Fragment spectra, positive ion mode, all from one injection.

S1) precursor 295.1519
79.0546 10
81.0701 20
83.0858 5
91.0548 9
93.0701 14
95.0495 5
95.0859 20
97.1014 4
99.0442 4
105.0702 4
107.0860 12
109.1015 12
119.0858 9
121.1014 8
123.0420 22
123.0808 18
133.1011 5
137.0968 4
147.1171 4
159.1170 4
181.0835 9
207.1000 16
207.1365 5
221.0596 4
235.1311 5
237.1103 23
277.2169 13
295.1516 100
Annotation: The ion is C14H24NaO5+. This ion alone may not settle the call. tR 10.5 min.
Peaks:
  295.1516 = precursor
  237.1103 = C11H18NaO4+ loss of C3H6O
  235.1311 = C12H20NaO3+ loss of C2H4O2
  207.1365 = C11H20NaO2+ loss of C3H4O3
  207.1000 = C10H16NaO3+ loss of C4H8O2
  181.0835 = C8H14NaO3+
  159.1170 = C12H15+
  147.1171 = C11H15+
  137.0968 = C9H13O+
  133.1011 = C10H13+
  123.0808 = C8H11O+
  123.0420 = C5H8NaO2+
  121.1014 = C9H13+
  119.0858 = C9H11+
  109.1015 = C8H13+
  107.0860 = C8H11+
  105.0702 = C8H9+
  99.0442 = C5H7O2+
  97.1014 = C7H13+
  95.0859 = C7H11+
  95.0495 = C6H7O+
  93.0701 = C7H9+
  91.0548 = C7H7+
  83.0858 = C6H11+
  81.0701 = C6H9+
  79.0546 = C6H7+

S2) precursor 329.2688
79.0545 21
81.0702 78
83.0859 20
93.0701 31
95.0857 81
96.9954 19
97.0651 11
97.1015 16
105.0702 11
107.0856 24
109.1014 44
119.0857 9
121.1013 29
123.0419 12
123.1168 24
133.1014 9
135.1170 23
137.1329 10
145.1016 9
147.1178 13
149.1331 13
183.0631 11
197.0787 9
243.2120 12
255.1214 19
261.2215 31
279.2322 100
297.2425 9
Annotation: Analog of 8-hydroxy-8-(3-octyloxiran-2-yl)octanoic acid (CCCCCCCCC1OC1C(O)CCCCCCC(=O)O); mass difference +14.0157, +CH2. (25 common, 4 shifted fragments) Formula C19H36O4, [M+H]+. Likely change: one more CH2 (methylated form or homolog). The link is tentative. tR 10.7 min.
Peaks:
  279.2322 = C18H31O2+ loss of CH6O2
  261.2215 = C18H29O+ loss of CH8O3
  243.2120 = C18H27+ loss of CH10O4
  149.1331 = C11H17+
  147.1178 = C11H15+
  145.1016 = C11H13+
  137.1329 = C10H17+
  135.1170 = C10H15+
  133.1014 = C10H13+
  123.1168 = C9H15+
  121.1013 = C9H13+
  119.0857 = C9H11+
  109.1014 = C8H13+
  107.0856 = C8H11+
  105.0702 = C8H9+
  97.1015 = C7H13+
  97.0651 = C6H9O+
  95.0857 = C7H11+
  93.0701 = C7H9+
  83.0859 = C6H11+
  81.0702 = C6H9+
  79.0545 = C6H7+

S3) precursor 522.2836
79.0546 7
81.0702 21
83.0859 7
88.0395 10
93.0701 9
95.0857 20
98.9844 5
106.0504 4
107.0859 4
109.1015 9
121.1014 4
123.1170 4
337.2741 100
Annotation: The ion is C24H45NO9P+. Class: Glycerophospholipids. tR 11.0 min.
Peaks:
  337.2741 = C21H37O3+
  123.1170 = C9H15+
  121.1014 = C9H13+
  109.1015 = C8H13+
  107.0859 = C8H11+
  106.0504 = C3H8NO3+
  98.9844 = H4O4P+
  95.0857 = C7H11+
  93.0701 = C7H9+
  88.0395 = C3H6NO2+
  83.0859 = C6H11+
  81.0702 = C6H9+
  79.0546 = C6H7+

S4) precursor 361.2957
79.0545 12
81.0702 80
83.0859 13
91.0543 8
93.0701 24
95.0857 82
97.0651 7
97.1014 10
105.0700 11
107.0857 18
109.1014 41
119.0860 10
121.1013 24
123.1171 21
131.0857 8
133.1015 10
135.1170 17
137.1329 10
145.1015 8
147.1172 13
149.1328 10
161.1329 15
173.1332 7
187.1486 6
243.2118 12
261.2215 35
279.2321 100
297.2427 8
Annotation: C20H41O5+; most likely C20H40O5 as [M+H]+. No structure assigned. Class: Fatty Acyls. tR 11.1 min.
Peaks:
  297.2427 = C18H33O3+ loss of C2H8O2
  279.2321 = C18H31O2+ loss of C2H10O3
  261.2215 = C18H29O+
  243.2118 = C18H27+
  187.1486 = C14H19+
  173.1332 = C13H17+
  161.1329 = C12H17+
  149.1328 = C11H17+
  147.1172 = C11H15+
  145.1015 = C11H13+
  137.1329 = C10H17+
  135.1170 = C10H15+
  133.1015 = C10H13+
  131.0857 = C10H11+
  123.1171 = C9H15+
  121.1013 = C9H13+
  119.0860 = C9H11+
  109.1014 = C8H13+
  107.0857 = C8H11+
  105.0700 = C8H9+
  97.1014 = C7H13+
  97.0651 = C6H9O+
  95.0857 = C7H11+
  93.0701 = C7H9+
  91.0543 = C7H7+
  83.0859 = C6H11+
  81.0702 = C6H9+
  79.0545 = C6H7+

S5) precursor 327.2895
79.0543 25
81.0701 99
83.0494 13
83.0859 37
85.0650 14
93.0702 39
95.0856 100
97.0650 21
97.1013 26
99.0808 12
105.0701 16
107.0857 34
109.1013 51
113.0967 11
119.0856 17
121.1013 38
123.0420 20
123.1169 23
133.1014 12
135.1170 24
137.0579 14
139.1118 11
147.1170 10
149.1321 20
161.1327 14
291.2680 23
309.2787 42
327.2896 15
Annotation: Level 3: related to FA 20:2, with +H2O (+18.0106 Da). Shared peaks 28, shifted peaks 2. Ion formula C20H39O3+. Suggests water added: a hydrated form, or a less dehydrated ion of the same compound. The formula is firmer than the structure. tR 11.8 min.
Peaks:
  327.2896 = precursor
  309.2787 = C20H37O2+ loss of H2O
  291.2680 = C20H35O+ loss of 2 H2O
  161.1327 = C12H17+
  149.1321 = C11H17+
  147.1170 = C11H15+
  139.1118 = C9H15O+
  135.1170 = C10H15+
  133.1014 = C10H13+
  123.1169 = C9H15+
  121.1013 = C9H13+
  119.0856 = C9H11+
  113.0967 = C7H13O+
  109.1013 = C8H13+
  107.0857 = C8H11+
  105.0701 = C8H9+
  99.0808 = C6H11O+
  97.1013 = C7H13+
  97.0650 = C6H9O+
  95.0856 = C7H11+
  93.0702 = C7H9+
  85.0650 = C5H9O+
  83.0859 = C6H11+
  83.0494 = C5H7O+
  81.0701 = C6H9+
  79.0543 = C6H7+

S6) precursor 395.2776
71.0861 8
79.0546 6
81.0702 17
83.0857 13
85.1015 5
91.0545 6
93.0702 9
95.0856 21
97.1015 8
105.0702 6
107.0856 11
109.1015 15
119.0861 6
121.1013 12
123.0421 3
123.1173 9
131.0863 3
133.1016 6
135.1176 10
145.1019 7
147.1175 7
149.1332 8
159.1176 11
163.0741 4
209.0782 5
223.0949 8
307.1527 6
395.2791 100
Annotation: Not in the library, but it fragments like FA 20:3;O2 offset by +56.0262 = +C3H4O. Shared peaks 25, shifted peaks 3. Ion C23H39O5+, neutral C23H38O5. The scaffold is a hypothesis. tR 12.1 min.
Peaks:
  395.2791 = precursor
  149.1332 = C11H17+
  147.1175 = C11H15+
  145.1019 = C11H13+
  135.1176 = C10H15+
  133.1016 = C10H13+
  131.0863 = C10H11+
  123.1173 = C9H15+
  121.1013 = C9H13+
  119.0861 = C9H11+
  109.1015 = C8H13+
  107.0856 = C8H11+
  105.0702 = C8H9+
  97.1015 = C7H13+
  95.0856 = C7H11+
  93.0702 = C7H9+
  91.0545 = C7H7+
  85.1015 = C6H13+
  83.0857 = C6H11+
  81.0702 = C6H9+
  79.0546 = C6H7+
  71.0861 = C5H11+

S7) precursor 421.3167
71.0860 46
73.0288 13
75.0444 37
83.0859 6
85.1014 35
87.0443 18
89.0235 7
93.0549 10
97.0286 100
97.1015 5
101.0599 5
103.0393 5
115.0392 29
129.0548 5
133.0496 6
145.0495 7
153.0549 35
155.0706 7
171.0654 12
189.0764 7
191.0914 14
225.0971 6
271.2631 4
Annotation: C22H45O7+; most likely C22H44O7 as [M+H]+. No structure assigned. tR 12.3 min.
Candidates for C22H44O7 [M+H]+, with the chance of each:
  CCCCCCCCCCCCCCOCC(O)COC1C(O)C(O)C(O)C1O (in silico): 0.14
  other: 0.86
Peaks:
  271.2631 = C17H35O2+
  225.0971 = C8H17O7+
  191.0914 = C8H15O5+
  189.0764 = C8H13O5+
  171.0654 = C8H11O4+
  155.0706 = C8H11O3+
  153.0549 = C8H9O3+
  145.0495 = C6H9O4+
  133.0496 = C5H9O4+
  129.0548 = C6H9O3+
  115.0392 = C5H7O3+
  103.0393 = C4H7O3+
  101.0599 = C5H9O2+
  97.1015 = C7H13+
  97.0286 = C5H5O2+
  93.0549 = C3H9O3+
  89.0235 = C3H5O3+
  87.0443 = C4H7O2+
  85.1014 = C6H13+
  83.0859 = C6H11+
  75.0444 = C3H7O2+
  73.0288 = C3H5O2+
  71.0860 = C5H11+

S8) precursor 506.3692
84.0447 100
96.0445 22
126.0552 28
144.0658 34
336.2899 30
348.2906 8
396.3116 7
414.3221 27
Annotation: C26H52NO8+; most likely C26H51NO8 as [M+H]+. No structure assigned. Class: Organooxygen compounds. tR 12.3 min.
Peaks:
  414.3221 = C23H44NO5+ loss of C3H8O3
  396.3116 = C23H42NO4+
  144.0658 = C6H10NO3+
  126.0552 = C6H8NO2+
  96.0445 = C5H6NO+
  84.0447 = C4H6NO+

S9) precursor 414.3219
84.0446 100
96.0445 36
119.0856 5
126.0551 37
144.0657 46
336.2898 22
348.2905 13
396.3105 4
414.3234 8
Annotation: The ion is C23H44NO5+. Class: Organooxygen compounds. tR 12.3 min.
Peaks:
  414.3234 = precursor
  396.3105 = C23H42NO4+ loss of H2O
  348.2905 = C22H38NO2+ loss of CH6O3
  336.2898 = C21H38NO2+ loss of C2H6O3
  144.0657 = C6H10NO3+
  126.0551 = C6H8NO2+
  119.0856 = C9H11+
  96.0445 = C5H6NO+
  84.0446 = C4H6NO+

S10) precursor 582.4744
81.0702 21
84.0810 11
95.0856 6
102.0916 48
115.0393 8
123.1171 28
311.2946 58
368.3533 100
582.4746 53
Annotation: The ion is C34H64NO6+. tR 12.5 min.
Peaks:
  582.4746 = precursor
  368.3533 = C23H46NO2+
  311.2946 = C20H39O2+
  123.1171 = C9H15+
  115.0393 = C5H7O3+
  102.0916 = C5H12NO+
  95.0856 = C7H11+
  84.0810 = C5H10N+
  81.0702 = C6H9+

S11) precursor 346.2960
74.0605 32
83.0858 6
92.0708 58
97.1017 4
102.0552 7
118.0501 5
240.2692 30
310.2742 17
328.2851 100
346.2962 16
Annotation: C19H40NO4+; most likely C19H39NO4 as [M+H]+. No structure assigned. tR 12.7 min.
Candidates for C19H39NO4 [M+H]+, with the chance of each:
  CCCCCCCCCCCCCCC(O)C(=O)NC(CO)CO (in silico): 0.16
  other: 0.84
Peaks:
  346.2962 = precursor
  328.2851 = C19H38NO3+ loss of H2O
  310.2742 = C19H36NO2+ loss of 2 H2O
  240.2692 = C16H34N+
  118.0501 = C4H8NO3+
  102.0552 = C4H8NO2+
  97.1017 = C7H13+
  92.0708 = C3H10NO2+
  83.0858 = C6H11+
  74.0605 = C3H8NO+

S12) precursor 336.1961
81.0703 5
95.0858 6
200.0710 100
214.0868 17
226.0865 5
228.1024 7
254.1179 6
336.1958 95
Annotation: The ion is C22H26NO2+. tR 12.7 min.
Peaks:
  336.1958 = precursor
  254.1179 = C16H16NO2+ loss of C6H10
  228.1024 = C14H14NO2+
  226.0865 = C14H12NO2+
  214.0868 = C13H12NO2+
  200.0710 = C12H10NO2+
  95.0858 = C7H11+
  81.0703 = C6H9+

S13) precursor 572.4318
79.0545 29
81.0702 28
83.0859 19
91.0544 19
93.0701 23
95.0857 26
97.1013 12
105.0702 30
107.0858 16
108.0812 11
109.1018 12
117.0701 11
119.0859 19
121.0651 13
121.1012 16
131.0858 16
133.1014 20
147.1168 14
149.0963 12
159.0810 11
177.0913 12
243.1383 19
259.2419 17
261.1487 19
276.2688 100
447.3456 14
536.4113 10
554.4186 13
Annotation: Ion formula probably C35H58NO5+. tR 13.3 min.
Peaks:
  554.4186 = C35H56NO4+ loss of H2O
  536.4113 = C35H54NO3+ loss of 2 H2O
  447.3456 = C28H47O4+
  276.2688 = C19H34N+
  261.1487 = C16H21O3+
  259.2419 = C19H31+
  243.1383 = C16H19O2+
  177.0913 = C11H13O2+
  159.0810 = C11H11O+
  149.0963 = C10H13O+
  147.1168 = C11H15+
  133.1014 = C10H13+
  131.0858 = C10H11+
  121.1012 = C9H13+
  121.0651 = C8H9O+
  119.0859 = C9H11+
  117.0701 = C9H9+
  109.1018 = C8H13+
  108.0812 = C7H10N+
  107.0858 = C8H11+
  105.0702 = C8H9+
  97.1013 = C7H13+
  95.0857 = C7H11+
  93.0701 = C7H9+
  91.0544 = C7H7+
  83.0859 = C6H11+
  81.0702 = C6H9+
  79.0545 = C6H7+

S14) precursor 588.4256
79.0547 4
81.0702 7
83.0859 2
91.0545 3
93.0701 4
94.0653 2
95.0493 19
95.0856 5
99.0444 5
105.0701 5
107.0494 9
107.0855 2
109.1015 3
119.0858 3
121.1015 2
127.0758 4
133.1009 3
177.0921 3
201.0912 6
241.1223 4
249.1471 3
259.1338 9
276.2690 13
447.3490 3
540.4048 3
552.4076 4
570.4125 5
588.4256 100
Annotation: The ion is C35H58NO6+. tR 13.3 min.
Peaks:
  588.4256 = precursor
  570.4125 = C35H56NO5+ loss of H2O
  552.4076 = C35H54NO4+ loss of 2 H2O
  540.4048 = C34H54NO4+ loss of CH4O2
  447.3490 = C28H47O4+
  276.2690 = C19H34N+
  259.1338 = C16H19O3+
  241.1223 = C16H17O2+
  201.0912 = C13H13O2+
  177.0921 = C11H13O2+
  133.1009 = C10H13+
  127.0758 = C7H11O2+
  121.1015 = C9H13+
  119.0858 = C9H11+
  109.1015 = C8H13+
  107.0855 = C8H11+
  107.0494 = C7H7O+
  105.0701 = C8H9+
  99.0444 = C5H7O2+
  95.0856 = C7H11+
  95.0493 = C6H7O+
  94.0653 = C6H8N+
  93.0701 = C7H9+
  91.0545 = C7H7+
  83.0859 = C6H11+
  81.0702 = C6H9+
  79.0547 = C6H7+

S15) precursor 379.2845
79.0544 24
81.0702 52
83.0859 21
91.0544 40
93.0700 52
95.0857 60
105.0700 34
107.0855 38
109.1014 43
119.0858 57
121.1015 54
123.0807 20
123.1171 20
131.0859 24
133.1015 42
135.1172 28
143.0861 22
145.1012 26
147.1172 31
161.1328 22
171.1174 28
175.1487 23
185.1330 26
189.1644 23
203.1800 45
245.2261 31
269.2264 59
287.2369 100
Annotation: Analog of MG 18:3; mass difference +26.0157, +C2H2. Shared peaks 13, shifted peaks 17. Formula C23H38O4, [M+H]+. Suggests C2H2 more (two carbons and a double bond). The link is tentative. tR 13.3 min.
Peaks:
  287.2369 = C20H31O+ loss of C3H8O3
  269.2264 = C20H29+
  203.1800 = C15H23+
  189.1644 = C14H21+
  185.1330 = C14H17+
  175.1487 = C13H19+
  171.1174 = C13H15+
  161.1328 = C12H17+
  147.1172 = C11H15+
  145.1012 = C11H13+
  143.0861 = C11H11+
  135.1172 = C10H15+
  133.1015 = C10H13+
  131.0859 = C10H11+
  123.1171 = C9H15+
  121.1015 = C9H13+
  119.0858 = C9H11+
  109.1014 = C8H13+
  107.0855 = C8H11+
  105.0700 = C8H9+
  95.0857 = C7H11+
  93.0700 = C7H9+
  91.0544 = C7H7+
  83.0859 = C6H11+
  81.0702 = C6H9+
  79.0544 = C6H7+

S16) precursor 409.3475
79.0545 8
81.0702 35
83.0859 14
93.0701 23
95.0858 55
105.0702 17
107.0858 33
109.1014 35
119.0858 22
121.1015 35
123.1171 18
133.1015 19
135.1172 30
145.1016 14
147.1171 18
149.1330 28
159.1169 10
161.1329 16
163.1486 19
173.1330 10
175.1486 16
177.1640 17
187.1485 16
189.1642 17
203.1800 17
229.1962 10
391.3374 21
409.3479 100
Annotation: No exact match. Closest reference: Allobetulin, CC1(C)CCC23CCC4(C)C(CCC5C6(C)CCC(O)C(C)(C)C6CCC54C)C2C1OC3 ([M+H-H2O]+ 425.3778), shifted by -16.0313 (-CH4). 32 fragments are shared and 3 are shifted. That gives C29H45O+. The formula is firmer than the structure. tR 13.5 min.
Peaks:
  409.3479 = precursor
  391.3374 = C29H43+ loss of H2O
  229.1962 = C17H25+
  203.1800 = C15H23+
  189.1642 = C14H21+
  187.1485 = C14H19+
  177.1640 = C13H21+
  175.1486 = C13H19+
  173.1330 = C13H17+
  163.1486 = C12H19+
  161.1329 = C12H17+
  159.1169 = C12H15+
  149.1330 = C11H17+
  147.1171 = C11H15+
  145.1016 = C11H13+
  135.1172 = C10H15+
  133.1015 = C10H13+
  123.1171 = C9H15+
  121.1015 = C9H13+
  119.0858 = C9H11+
  109.1014 = C8H13+
  107.0858 = C8H11+
  105.0702 = C8H9+
  95.0858 = C7H11+
  93.0701 = C7H9+
  83.0859 = C6H11+
  81.0702 = C6H9+
  79.0545 = C6H7+

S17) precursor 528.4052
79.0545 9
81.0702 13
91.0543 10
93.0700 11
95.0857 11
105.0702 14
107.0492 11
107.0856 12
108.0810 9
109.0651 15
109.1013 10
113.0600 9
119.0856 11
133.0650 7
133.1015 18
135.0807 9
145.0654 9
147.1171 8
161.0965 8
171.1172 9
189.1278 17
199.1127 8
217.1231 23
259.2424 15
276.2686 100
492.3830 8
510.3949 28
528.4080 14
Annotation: Ion formula probably C33H54NO4+. tR 13.7 min.
Peaks:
  528.4080 = precursor
  510.3949 = C33H52NO3+ loss of H2O
  492.3830 = C33H50NO2+ loss of 2 H2O
  276.2686 = C19H34N+
  259.2424 = C19H31+
  217.1231 = C14H17O2+
  199.1127 = C14H15O+
  189.1278 = C13H17O+
  171.1172 = C13H15+
  161.0965 = C11H13O+
  147.1171 = C11H15+
  145.0654 = C10H9O+
  135.0807 = C9H11O+
  133.1015 = C10H13+
  133.0650 = C9H9O+
  119.0856 = C9H11+
  113.0600 = C6H9O2+
  109.1013 = C8H13+
  109.0651 = C7H9O+
  108.0810 = C7H10N+
  107.0856 = C8H11+
  107.0492 = C7H7O+
  105.0702 = C8H9+
  95.0857 = C7H11+
  93.0700 = C7H9+
  91.0543 = C7H7+
  81.0702 = C6H9+
  79.0545 = C6H7+

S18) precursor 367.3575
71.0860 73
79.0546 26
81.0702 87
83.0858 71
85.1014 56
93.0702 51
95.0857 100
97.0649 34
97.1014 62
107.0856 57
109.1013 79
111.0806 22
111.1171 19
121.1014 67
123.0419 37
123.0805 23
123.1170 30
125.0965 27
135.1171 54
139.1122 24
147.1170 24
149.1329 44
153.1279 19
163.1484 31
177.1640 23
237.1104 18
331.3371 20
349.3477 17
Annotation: The ion is C24H47O2+. tR 13.8 min.
Peaks:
  349.3477 = C24H45O+ loss of H2O
  331.3371 = C24H43+ loss of 2 H2O
  177.1640 = C13H21+
  163.1484 = C12H19+
  153.1279 = C10H17O+
  149.1329 = C11H17+
  147.1170 = C11H15+
  139.1122 = C9H15O+
  135.1171 = C10H15+
  125.0965 = C8H13O+
  123.1170 = C9H15+
  123.0805 = C8H11O+
  121.1014 = C9H13+
  111.1171 = C8H15+
  111.0806 = C7H11O+
  109.1013 = C8H13+
  107.0856 = C8H11+
  97.1014 = C7H13+
  97.0649 = C6H9O+
  95.0857 = C7H11+
  93.0702 = C7H9+
  85.1014 = C6H13+
  83.0858 = C6H11+
  81.0702 = C6H9+
  79.0546 = C6H7+
  71.0860 = C5H11+

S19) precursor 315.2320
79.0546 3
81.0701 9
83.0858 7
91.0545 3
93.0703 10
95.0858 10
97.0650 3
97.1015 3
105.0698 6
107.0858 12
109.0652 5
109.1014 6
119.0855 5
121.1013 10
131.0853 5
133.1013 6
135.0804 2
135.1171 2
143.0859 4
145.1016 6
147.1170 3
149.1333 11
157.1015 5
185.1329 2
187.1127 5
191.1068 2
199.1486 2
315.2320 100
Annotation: The ion is C21H31O2+. tR 13.8 min.
Peaks:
  315.2320 = precursor
  199.1486 = C15H19+
  191.1068 = C12H15O2+
  187.1127 = C13H15O+
  185.1329 = C14H17+
  157.1015 = C12H13+
  149.1333 = C11H17+
  147.1170 = C11H15+
  145.1016 = C11H13+
  143.0859 = C11H11+
  135.1171 = C10H15+
  135.0804 = C9H11O+
  133.1013 = C10H13+
  131.0853 = C10H11+
  121.1013 = C9H13+
  119.0855 = C9H11+
  109.1014 = C8H13+
  109.0652 = C7H9O+
  107.0858 = C8H11+
  105.0698 = C8H9+
  97.1015 = C7H13+
  97.0650 = C6H9O+
  95.0858 = C7H11+
  93.0703 = C7H9+
  91.0545 = C7H7+
  83.0858 = C6H11+
  81.0701 = C6H9+
  79.0546 = C6H7+

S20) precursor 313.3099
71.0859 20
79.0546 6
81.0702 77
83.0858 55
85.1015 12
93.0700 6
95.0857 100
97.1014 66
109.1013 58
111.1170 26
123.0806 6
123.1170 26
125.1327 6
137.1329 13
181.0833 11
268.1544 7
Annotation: C20H41O2+; most likely C20H40O2 as [M+H]+. No structure assigned. tR 13.9 min.
Peaks:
  137.1329 = C10H17+
  125.1327 = C9H17+
  123.1170 = C9H15+
  111.1170 = C8H15+
  109.1013 = C8H13+
  97.1014 = C7H13+
  95.0857 = C7H11+
  93.0700 = C7H9+
  85.1015 = C6H13+
  83.0858 = C6H11+
  81.0702 = C6H9+
  79.0546 = C6H7+
  71.0859 = C5H11+

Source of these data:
Species named by the depositors: Solanum lycopersicum
Acquired on: Q Exactive
Run details: extract: methanol-water (1:1); method: Scherzo column, positive ESI, Q Exactive; material: soil
Title: Tomato Endophyte Positive Mode
